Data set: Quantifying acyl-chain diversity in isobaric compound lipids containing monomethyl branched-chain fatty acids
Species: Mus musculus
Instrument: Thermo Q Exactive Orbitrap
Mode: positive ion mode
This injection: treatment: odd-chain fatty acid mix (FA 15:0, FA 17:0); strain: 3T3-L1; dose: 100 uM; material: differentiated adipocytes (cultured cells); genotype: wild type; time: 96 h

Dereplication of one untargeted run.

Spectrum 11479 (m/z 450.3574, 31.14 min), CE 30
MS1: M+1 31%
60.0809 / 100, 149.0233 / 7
Composition C27H48NO4+; not identified further. Estimated probability 0.97.

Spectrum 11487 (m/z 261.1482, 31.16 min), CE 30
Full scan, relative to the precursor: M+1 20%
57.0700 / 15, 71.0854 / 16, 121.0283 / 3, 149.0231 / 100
Composition C16H21O3+; not identified further. Class: Benzene and substituted derivatives. Estimated probability 1.00.

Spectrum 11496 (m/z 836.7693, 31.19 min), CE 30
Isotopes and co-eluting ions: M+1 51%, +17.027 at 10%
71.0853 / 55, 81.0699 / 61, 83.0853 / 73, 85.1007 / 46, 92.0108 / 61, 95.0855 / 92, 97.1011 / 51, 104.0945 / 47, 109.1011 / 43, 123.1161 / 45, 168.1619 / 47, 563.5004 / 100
Likely formula C52H98O6 ([M+NH4]+, ion C52H102NO6+). Class: Glycerolipids. Estimated probability 0.96.

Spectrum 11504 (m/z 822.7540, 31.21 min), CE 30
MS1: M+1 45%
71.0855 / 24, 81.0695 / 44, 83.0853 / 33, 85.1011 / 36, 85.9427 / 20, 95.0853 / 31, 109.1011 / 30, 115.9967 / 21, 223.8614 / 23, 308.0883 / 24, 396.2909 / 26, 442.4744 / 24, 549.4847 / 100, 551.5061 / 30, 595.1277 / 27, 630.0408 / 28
Composition C51H100NO6+; not identified further. Class: Glycerolipids. Estimated probability 1.00.

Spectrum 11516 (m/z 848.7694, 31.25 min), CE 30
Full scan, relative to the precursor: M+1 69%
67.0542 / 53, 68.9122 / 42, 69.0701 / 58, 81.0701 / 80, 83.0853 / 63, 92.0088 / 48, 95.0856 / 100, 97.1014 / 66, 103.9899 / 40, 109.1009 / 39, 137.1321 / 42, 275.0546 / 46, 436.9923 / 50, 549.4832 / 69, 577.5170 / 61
Ion formula probably C53H102NO6+.

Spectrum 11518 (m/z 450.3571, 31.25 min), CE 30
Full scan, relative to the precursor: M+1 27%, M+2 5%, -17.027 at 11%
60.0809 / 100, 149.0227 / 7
Composition C27H48NO4+; not identified further. Estimated probability 0.97.

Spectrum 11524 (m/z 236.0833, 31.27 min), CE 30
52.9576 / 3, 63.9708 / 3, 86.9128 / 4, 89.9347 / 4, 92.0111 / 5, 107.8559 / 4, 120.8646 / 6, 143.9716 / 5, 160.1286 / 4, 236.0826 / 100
No annotation.

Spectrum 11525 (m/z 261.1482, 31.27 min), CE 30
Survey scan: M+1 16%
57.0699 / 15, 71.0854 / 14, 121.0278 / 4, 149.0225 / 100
Composition C16H21O3+; not identified further. Class: Benzene and substituted derivatives. Estimated probability 1.00.

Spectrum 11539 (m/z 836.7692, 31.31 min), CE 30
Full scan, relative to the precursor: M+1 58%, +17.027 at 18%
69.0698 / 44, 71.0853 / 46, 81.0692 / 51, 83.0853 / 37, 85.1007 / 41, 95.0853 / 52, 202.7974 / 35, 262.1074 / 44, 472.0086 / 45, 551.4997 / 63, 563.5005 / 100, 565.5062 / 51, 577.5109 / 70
Composition C52H102NO6+; not identified further. Class: Glycerolipids. Estimated probability 1.00.

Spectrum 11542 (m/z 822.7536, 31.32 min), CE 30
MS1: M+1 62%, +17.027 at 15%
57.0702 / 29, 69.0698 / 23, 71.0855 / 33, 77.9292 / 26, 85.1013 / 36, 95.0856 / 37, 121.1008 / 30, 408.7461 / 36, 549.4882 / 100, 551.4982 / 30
Likely formula C51H96O6 ([M+NH4]+, ion C51H100NO6+). Class: Glycerolipids. Estimated probability 0.94.

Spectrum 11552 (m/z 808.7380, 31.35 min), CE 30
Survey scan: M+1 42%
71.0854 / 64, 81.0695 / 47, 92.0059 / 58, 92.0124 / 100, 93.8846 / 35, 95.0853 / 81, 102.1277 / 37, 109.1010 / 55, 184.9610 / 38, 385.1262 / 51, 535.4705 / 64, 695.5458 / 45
Composition C50H98NO6+; not identified further. Class: Glycerolipids. Estimated probability 1.00.

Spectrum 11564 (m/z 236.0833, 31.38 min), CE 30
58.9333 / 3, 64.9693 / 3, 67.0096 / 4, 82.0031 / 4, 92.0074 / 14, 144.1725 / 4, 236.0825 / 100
Not annotated.

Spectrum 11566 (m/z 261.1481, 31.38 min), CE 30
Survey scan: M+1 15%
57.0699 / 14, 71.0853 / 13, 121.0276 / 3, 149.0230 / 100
Composition C16H21O3+; not identified further. Class: Benzene and substituted derivatives. Estimated probability 1.00.

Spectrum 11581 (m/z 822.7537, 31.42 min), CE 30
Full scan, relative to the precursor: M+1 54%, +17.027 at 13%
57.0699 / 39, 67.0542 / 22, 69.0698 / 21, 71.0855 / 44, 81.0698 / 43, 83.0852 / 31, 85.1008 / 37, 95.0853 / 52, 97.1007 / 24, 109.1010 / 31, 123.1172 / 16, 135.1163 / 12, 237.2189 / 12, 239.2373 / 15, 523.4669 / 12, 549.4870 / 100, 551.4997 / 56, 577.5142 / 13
Lipid: TG 48:1 (C51H96O6, [M+NH4]+).

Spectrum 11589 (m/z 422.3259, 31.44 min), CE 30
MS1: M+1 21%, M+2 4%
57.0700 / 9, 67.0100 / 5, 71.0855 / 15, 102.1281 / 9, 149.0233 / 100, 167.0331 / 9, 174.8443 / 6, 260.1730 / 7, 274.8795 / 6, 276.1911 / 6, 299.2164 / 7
Likely formula C25H40O4 ([M+NH4]+, ion C25H44NO4+). Class: Benzene and substituted derivatives. Estimated probability 0.91.

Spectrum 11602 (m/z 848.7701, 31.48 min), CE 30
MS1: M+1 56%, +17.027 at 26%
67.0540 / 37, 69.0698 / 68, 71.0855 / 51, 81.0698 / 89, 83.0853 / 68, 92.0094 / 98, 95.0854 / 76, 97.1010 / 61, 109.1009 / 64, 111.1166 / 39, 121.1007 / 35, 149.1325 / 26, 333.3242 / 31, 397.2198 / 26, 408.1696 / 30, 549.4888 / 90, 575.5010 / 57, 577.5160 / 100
triacylglycerol; TG 50:2; C53H98O6; [M+NH4]+.

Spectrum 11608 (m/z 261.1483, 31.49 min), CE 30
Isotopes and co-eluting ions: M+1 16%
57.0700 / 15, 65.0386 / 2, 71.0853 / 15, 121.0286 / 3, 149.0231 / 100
Composition C16H21O3+; not identified further. Class: Benzene and substituted derivatives. Estimated probability 1.00.

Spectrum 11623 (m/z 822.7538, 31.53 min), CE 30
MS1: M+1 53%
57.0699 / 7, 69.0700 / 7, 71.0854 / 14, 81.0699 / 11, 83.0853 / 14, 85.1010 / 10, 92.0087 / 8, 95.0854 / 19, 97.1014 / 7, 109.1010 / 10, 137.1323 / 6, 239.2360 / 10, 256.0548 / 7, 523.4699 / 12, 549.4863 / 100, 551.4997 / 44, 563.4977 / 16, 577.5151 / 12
Level 3: TG 48:1 | C51H96O6 | [M+NH4]+.

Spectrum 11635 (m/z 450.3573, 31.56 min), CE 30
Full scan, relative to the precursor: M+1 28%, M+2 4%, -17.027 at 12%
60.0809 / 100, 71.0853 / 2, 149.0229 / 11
Composition C27H48NO4+; not identified further. Estimated probability 0.97.

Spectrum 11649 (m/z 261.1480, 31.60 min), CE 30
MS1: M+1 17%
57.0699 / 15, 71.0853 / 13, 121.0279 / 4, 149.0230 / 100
Composition C16H21O3+; not identified further. Class: Benzene and substituted derivatives. Estimated probability 1.00.

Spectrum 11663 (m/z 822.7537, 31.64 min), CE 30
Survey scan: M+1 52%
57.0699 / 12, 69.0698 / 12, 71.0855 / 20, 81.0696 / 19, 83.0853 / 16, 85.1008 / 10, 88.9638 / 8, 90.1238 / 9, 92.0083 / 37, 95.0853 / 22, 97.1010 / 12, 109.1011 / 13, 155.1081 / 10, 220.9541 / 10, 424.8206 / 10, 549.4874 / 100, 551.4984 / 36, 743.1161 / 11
Likely formula C51H96O6 ([M+NH4]+, ion C51H100NO6+). Class: Glycerolipids. Estimated probability 0.98.

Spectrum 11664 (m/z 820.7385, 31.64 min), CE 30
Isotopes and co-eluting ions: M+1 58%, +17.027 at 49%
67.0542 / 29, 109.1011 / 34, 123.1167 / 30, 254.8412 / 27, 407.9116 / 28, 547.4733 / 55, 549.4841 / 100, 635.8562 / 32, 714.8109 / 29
triacylglycerol; TG 48:2; C51H94O6; [M+NH4]+.

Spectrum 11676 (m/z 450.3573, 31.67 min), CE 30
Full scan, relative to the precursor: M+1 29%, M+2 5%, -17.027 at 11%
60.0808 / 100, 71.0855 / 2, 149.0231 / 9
Composition C27H48NO4+; not identified further. Estimated probability 0.97.

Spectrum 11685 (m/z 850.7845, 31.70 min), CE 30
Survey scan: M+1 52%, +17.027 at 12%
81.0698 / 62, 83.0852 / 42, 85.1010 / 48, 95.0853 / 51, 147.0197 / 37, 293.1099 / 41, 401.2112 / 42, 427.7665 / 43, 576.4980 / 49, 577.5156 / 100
Ion formula probably C53H104NO6+.

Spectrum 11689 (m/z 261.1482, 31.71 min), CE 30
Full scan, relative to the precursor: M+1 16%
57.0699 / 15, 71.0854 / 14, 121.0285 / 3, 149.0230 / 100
Composition C16H21O3+; not identified further. Class: Benzene and substituted derivatives. Estimated probability 1.00.

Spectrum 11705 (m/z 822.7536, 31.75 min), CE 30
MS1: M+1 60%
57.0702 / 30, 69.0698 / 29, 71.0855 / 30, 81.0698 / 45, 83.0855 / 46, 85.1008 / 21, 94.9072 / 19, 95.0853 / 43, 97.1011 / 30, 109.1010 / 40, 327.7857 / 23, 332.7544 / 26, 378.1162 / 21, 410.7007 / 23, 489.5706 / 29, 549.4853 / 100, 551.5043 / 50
Lipid: TG 48:1 (C51H96O6, [M+NH4]+).

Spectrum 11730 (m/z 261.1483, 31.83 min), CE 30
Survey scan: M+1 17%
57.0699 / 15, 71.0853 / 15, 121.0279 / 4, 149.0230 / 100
Composition C16H21O3+; not identified further. Class: Benzene and substituted derivatives. Estimated probability 1.00.

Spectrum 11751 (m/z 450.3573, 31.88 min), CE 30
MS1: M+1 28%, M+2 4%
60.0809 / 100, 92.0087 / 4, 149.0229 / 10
Composition C27H48NO4+; not identified further. Estimated probability 0.97.

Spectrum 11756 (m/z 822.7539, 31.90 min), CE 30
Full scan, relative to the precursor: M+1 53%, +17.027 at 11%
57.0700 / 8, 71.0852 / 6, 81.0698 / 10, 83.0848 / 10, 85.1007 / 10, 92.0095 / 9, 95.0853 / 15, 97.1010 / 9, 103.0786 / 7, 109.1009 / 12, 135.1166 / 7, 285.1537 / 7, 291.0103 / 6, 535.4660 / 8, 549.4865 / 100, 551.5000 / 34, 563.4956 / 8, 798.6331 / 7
Lipid: TG 48:1 (C51H96O6, [M+NH4]+). Only the total of carbons and double bonds is known.
